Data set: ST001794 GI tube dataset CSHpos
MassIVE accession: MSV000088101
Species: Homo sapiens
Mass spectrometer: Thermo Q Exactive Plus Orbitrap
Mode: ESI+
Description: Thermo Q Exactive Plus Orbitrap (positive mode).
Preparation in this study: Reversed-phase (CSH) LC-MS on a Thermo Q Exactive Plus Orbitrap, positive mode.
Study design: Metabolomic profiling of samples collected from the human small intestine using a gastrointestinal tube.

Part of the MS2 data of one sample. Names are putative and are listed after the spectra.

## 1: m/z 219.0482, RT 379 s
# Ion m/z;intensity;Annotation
219.0482;999;C12H11O2S+ precursor
141.0010;957;C6H5O2S+
95.0495;653;C6H7O+
82.9451;567;
105.0453;191;
90.9771;167;
77.0389;74;C6H5+ phenyl
89.0598;31;
## 2: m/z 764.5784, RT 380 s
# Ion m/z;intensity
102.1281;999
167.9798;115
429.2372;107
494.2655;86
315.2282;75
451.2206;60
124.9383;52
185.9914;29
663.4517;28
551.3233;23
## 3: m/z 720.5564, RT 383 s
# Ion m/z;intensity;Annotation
579.5366;999;C37H71O4+
95.0858;114;C7H11+
71.0858;113;C5H11+
85.1015;96;C6H13+
81.0702;74;C6H9+
109.1015;70;C8H13+
83.0858;58;C6H11+
97.1015;58;C7H13+
253.2535;51;C17H33O+
296.2951;49;C19H38NO+
123.1170;39;
327.2898;38;
111.1171;20;
## 4: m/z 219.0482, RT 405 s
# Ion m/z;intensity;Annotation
219.0482;999;C12H11O2S+ precursor
141.0009;964;C6H5O2S+
95.0495;662;C6H7O+
82.9452;508;
105.0451;228;
90.9768;154;
77.0389;80;C6H5+ phenyl
201.0350;26;
## 5: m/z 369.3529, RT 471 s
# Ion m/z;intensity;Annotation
369.3526;999;C27H45+ precursor
147.1173;359;C11H15+
161.1332;302;C12H17+
109.1014;260;C8H13+
95.0858;227;C7H11+
81.0702;200;C6H9+
135.1170;190;C10H15+
175.1484;164;C13H19+
123.1171;117;C9H15+
133.1015;116;C10H13+
97.1014;108;C7H13+
189.1644;99;C14H21+
83.0857;96;C6H11+
243.2113;92;C18H27+
259.2428;88;C19H31+
121.1019;86;C9H13+
149.1329;86;C11H17+
119.0860;52;C9H11+
203.1807;50;C15H23+
107.0860;45;C8H11+
287.2752;42;C21H35+
257.2271;42;C19H29+
93.0703;41;C7H9+
273.2578;40;C20H33+
233.2274;39;C17H29+
163.1492;38;C12H19+
71.0859;37;C5H11+
215.1804;36;C16H23+
## 6: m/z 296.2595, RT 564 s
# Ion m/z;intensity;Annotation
279.2324;999;C18H31O2+
296.2589;461;C18H34NO2+ precursor
127.1120;446;C8H15O+
121.1013;335;C9H13+
81.0701;290;C6H9+
261.2220;279;C18H29O+
109.1015;276;C8H13+
95.0858;274;C7H11+
135.1171;235;C10H15+
233.2275;218;C17H29+
169.1227;217;C10H17O2+
141.1271;203;C9H17O+
90.9770;146;
153.1278;130;C10H17O+
93.0701;126;C7H9+
183.1392;117;C11H19O2+
83.0857;117;C6H11+
123.1174;104;C9H15+
149.1325;101;C11H17+
107.0858;99;C8H11+
243.2110;84;C18H27+
251.2367;76;
79.0544;74;C6H7+
289.8543;66;
150.1924;65;
151.1985;62;
123.0717;60;
## 7: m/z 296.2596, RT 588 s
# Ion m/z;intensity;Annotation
279.2328;999;C18H31O2+
296.2594;564;C18H34NO2+ precursor
81.0702;399;C6H9+
95.0858;359;C7H11+
109.1017;290;C8H13+
127.1126;286;C8H15O+
90.9770;259;
121.1019;251;C9H13+
135.1178;248;C10H15+
261.2229;231;C18H29O+
153.1281;227;C10H17O+
123.1173;207;C9H15+
233.2280;114;C17H29+
243.2115;113;C18H27+
107.0859;111;C8H11+
71.0858;107;C5H11+
93.0704;106;C7H9+
169.1233;89;C10H17O2+
141.1275;88;C9H17O+
97.1018;83;C7H13+
149.1325;83;C11H17+
83.0858;73;C6H11+
137.1337;73;C10H17+
251.2396;72;
261.2521;61;
99.0580;58;
183.1396;56;
151.0198;55;
## 8: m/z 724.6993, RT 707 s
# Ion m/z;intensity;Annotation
369.3528;999;C27H45+
161.1330;194;C12H17+
147.1173;194;C11H15+
135.1173;136;C10H15+
109.1015;115;C8H13+
95.0858;100;C7H11+
175.1488;90;C13H19+
81.0701;85;C6H9+
149.1330;75;C11H17+
243.2120;72;C18H27+
121.1015;60;C9H13+
215.1801;58;C16H23+
83.0858;56;C6H11+
123.1171;53;C9H15+
133.1016;48;C10H13+
203.1806;45;C15H23+
259.2431;45;C19H31+
107.0860;44;C8H11+
97.1015;42;C7H13+
119.0858;42;C9H11+
71.0859;41;C5H11+
189.1644;40;C14H21+
233.2275;39;
287.2740;36;
257.2275;35;
105.0705;34;
111.1172;34;
93.0704;31;
## 9: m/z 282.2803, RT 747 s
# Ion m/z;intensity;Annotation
282.2801;999;C18H36NO+ precursor
97.1015;296;C7H13+
265.2536;292;C18H33O+
83.0859;285;C6H11+
247.2432;266;C18H31+
135.1171;174;C10H15+
95.0857;164;C7H11+
81.0704;159;C6H9+
111.1171;151;C8H15+
114.0916;140;C6H12NO+
149.1330;130;C11H17+
109.1014;126;C8H13+
121.1014;107;C9H13+
107.0856;103;C8H11+
111.0805;103;C7H11O+
100.0757;96;C5H10NO+
71.0857;96;
123.1169;81;C9H15+
128.1071;74;C7H14NO+
163.1488;69;
125.0963;67;C8H13O+
97.0648;64;C6H9O+
93.0699;59;C7H9+
85.1012;37;C6H13+
177.1648;36;
139.1122;34;C9H15O+
137.1324;34;C10H17+
125.1331;32;C9H17+

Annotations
1 (219.0482): Diphenylsulfone, O=S(=O)(c1ccccc1)c1ccccc1; C12H10O2S, [M+H]+. No standard was run. (p = 0.91).
Candidates for C12H10O2S [M+H]+, with the chance of each: Diphenylsulfone, O=S(=O)(c1ccccc1)c1ccccc1, p=91%; not listed, p=9%
2 (764.5784): Unknown.
3 (720.5564): Fragments are those of a phosphatidylethanolamine. Mass fits PE 34:0, C39H78NO8P, as [M+H]+. Only the total of carbons and double bonds is known.
4 (219.0482): Diphenylsulfone, O=S(=O)(c1ccccc1)c1ccccc1; C12H10O2S, [M+H]+. No standard was run.
Candidates for C12H10O2S [M+H]+, with the chance of each: Diphenylsulfone, O=S(=O)(c1ccccc1)c1ccccc1, p=91%; not listed, p=9%
5 (369.3529): Composition C27H45+; not identified further.
6 (296.2595): Composition C18H34NO2+; not identified further.
7 (296.2596): Composition C18H34NO2+; not identified further.
8 (724.6993): [M+NH4]+ of CE 22:1, C49H86O2 (rule-based lipid annotation). The chain is known only by its carbons and double bonds.
9 (282.2803): FA 18:1 amide, C18H35NO, [M+H]+ (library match).
